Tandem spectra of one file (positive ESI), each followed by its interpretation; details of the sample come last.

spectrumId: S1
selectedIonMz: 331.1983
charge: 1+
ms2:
- [86.097, 96, "C5H12N+"]
- [131.119, 14, "C6H15N2O+"]
- [183.150, 100, "C10H19N2O+ loss of C4H8N2O4"]
- [184.154, 14]
- [200.103, 25, "C8H14N3O3+ loss of C6H13NO2"]
- [211.145, 55, "C11H19N2O2+ loss of C3H8N2O3"]
- [218.115, 43]
- [233.150, 16, "C10H21N2O4+ loss of C4H6N2O"]
- [242.149, 46, "C11H20N3O3+ loss of C3H7NO2"]
- [331.199, 18, "precursor"]
ID: Ion C14H27N4O5+, likely [M+H]+ of C14H26N4O5; structure open. Confidence 0.99. Elutes at 37 s.

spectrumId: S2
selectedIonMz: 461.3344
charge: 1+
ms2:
- [86.096, 94, "C5H12N+"]
- [87.100, 6]
- [231.171, 100, "C11H23N2O3+"]
- [232.175, 20]
- [245.114, 27, "C10H17N2O5+"]
ID: Composition C22H45N4O6+; not identified further. Confidence 0.99. Elutes at 44 s.

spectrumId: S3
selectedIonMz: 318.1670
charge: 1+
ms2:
- [84.044, 20, "C4H6NO+"]
- [86.097, 32, "C5H12N+"]
- [102.055, 28, "C4H8NO2+"]
- [130.065, 24, "C9H8N+ loss of C4H16N2O6"]
- [132.081, 29, "C9H10N+ loss of C4H14N2O6"]
- [132.102, 26, "C6H14NO2+ loss of C7H10N2O4"]
- [141.068, 20]
- [159.090, 100]
- [187.073, 43]
- [303.099, 68]
ID: Ion C13H24N3O6+, likely [M+H]+ of C13H23N3O6; structure open. Confidence 0.96. Elutes at 45 s.

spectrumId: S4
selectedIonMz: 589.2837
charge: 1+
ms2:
- [182.046, 7]
- [187.108, 100, "C8H15N2O3+"]
- [203.069, 15, "C8H7N6O+"]
- [286.104, 23, "C11H16N3O6+"]
- [286.178, 10]
- [304.114, 11, "C11H18N3O7+"]
- [385.173, 38, "C16H25N4O7+"]
- [386.172, 7]
- [403.181, 39]
- [589.284, 28, "precursor"]
ID: Ion C24H41N6O11+, likely [M+H]+ of C24H40N6O11; structure open. Likely class: Carboxylic acids and derivatives. Confidence 0.90. Elutes at 58 s.
Candidates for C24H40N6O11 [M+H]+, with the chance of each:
- 0.11 CC(NC(=O)C1CCCN1C(=O)C(NC(=O)C(NC(=O)C(CC(=O)O)NC(=O)C(N)CO)C(C)O)C(C)C)C(=O)O (in silico)
- 0.89 other

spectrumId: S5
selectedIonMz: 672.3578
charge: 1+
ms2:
- [130.051, 5, "C5H8NO3+"]
- [147.077, 20, "C5H11N2O3+"]
- [173.130, 9]
- [244.130, 100]
- [245.133, 12]
- [444.247, 62]
- [445.248, 14]
ID: Ion C29H50N7O11+, likely [M+H]+ of C29H49N7O11; structure open. Confidence 0.90. Elutes at 60 s.

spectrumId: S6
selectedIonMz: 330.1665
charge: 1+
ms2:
- [84.044, 38, "C4H6NO+"]
- [84.081, 16, "C5H10N+"]
- [86.096, 86, "C5H12N+"]
- [106.050, 99, "C3H8NO3+"]
- [110.072, 8, "C5H8N3+"]
- [129.066, 10, "C5H9N2O2+"]
- [132.099, 8]
- [197.128, 100, "C10H17N2O2+ loss of C4H7NO4"]
- [225.125, 32]
- [312.158, 19]
ID: Composition C14H24N3O6+; not identified further. Confidence 1.00. Elutes at 90 s.
Candidates, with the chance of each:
- 0.12 Glu-Leu-Ser, CC(C)CC(NC(=O)C(N)CCC(=O)O)C(=O)NC(CO)C(=O)O as [M+H-H2O]+
- 0.07 CC(C)CC(NC(=O)C1CCC(=O)N1)C(=O)NC(CO)C(=O)O as [M+H]+ (in silico)
- 0.04 Glu-Ile-Ser, CCC(C)C(NC(=O)C(N)CCC(=O)O)C(=O)NC(CO)C(=O)O as [M+H-H2O]+
- 0.77 other

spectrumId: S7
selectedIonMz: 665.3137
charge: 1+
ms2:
- [136.076, 21, "C8H10NO+"]
- [201.124, 17, "C9H17N2O3+"]
- [203.103, 100, "C8H15N2O4+"]
- [229.119, 47]
- [300.156, 27, "C13H22N3O5+"]
- [435.224, 22]
- [463.219, 26]
- [662.821, 49]
- [663.323, 33]
- [665.312, 17, "precursor"]
ID: Ion C30H45N6O11+, likely [M+H]+ of C30H44N6O11; structure open. Confidence 0.94. Elutes at 139 s.

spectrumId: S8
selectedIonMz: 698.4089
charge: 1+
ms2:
- [183.150, 73, "C10H19N2O+"]
- [211.145, 46, "C11H19N2O2+"]
- [217.119, 64]
- [312.193, 59]
- [318.168, 31, "C14H20N7O2+"]
- [482.299, 85, "C23H40N5O6+"]
- [483.301, 22]
- [528.304, 100, "C24H42N5O8+ loss of C8H14N2O2"]
- [529.307, 27]
- [698.411, 46, "precursor"]
ID: Ion C32H56N7O10+, likely [M+H]+ of C32H55N7O10; structure open. Confidence 0.99. Elutes at 145 s.

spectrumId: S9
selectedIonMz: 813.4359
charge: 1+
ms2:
- [183.150, 47, "C10H19N2O+"]
- [211.145, 38, "C11H19N2O2+"]
- [217.119, 40]
- [312.192, 33]
- [318.168, 22, "C14H20N7O2+"]
- [528.304, 76, "C24H42N5O8+"]
- [529.307, 17]
- [597.326, 57]
- [598.329, 17]
- [813.437, 100, "precursor"]
ID: Ion C36H61N8O13+, likely [M+H]+ of C36H60N8O13; structure open. Confidence 0.91. Elutes at 148 s.

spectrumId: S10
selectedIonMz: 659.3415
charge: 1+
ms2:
- [120.081, 15, "C8H10N+"]
- [141.103, 21, "C7H13N2O+"]
- [169.097, 19, "C8H13N2O2+"]
- [199.108, 19, "C9H15N2O3+"]
- [217.134, 8, "C13H17N2O+"]
- [227.104, 14]
- [229.120, 12, "C11H13N6+"]
- [344.183, 48, "C15H26N3O6+"]
- [491.249, 10]
- [659.341, 100, "precursor"]
ID: Ion C32H47N6O9+, likely [M+H]+ of C32H46N6O9; structure open. Likely class: Carboxylic acids and derivatives. Confidence 0.97. Elutes at 158 s.
Candidates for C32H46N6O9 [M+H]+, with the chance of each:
- 0.23 CC(N)C(=O)N1CCCC1C(=O)NC(Cc1ccccc1)C(=O)N1CCCC1C(=O)NC(CCC(=O)O)C(=O)NC(C(=O)O)C(C)C (in silico)
- 0.77 other

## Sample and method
Organism or sample type: Escherichia coli
Acquired on: maXis 4G
Preparation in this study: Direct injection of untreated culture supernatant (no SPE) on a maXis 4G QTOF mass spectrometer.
Method: direct injection, maXis 4G
Material: culture supernatant
Extract: untreated, no SPE
Setting: American Gut bloom isolates
Data set: AMG Bloom Attack untreated supernatant
Keywords: bloom, bacteria, cultures
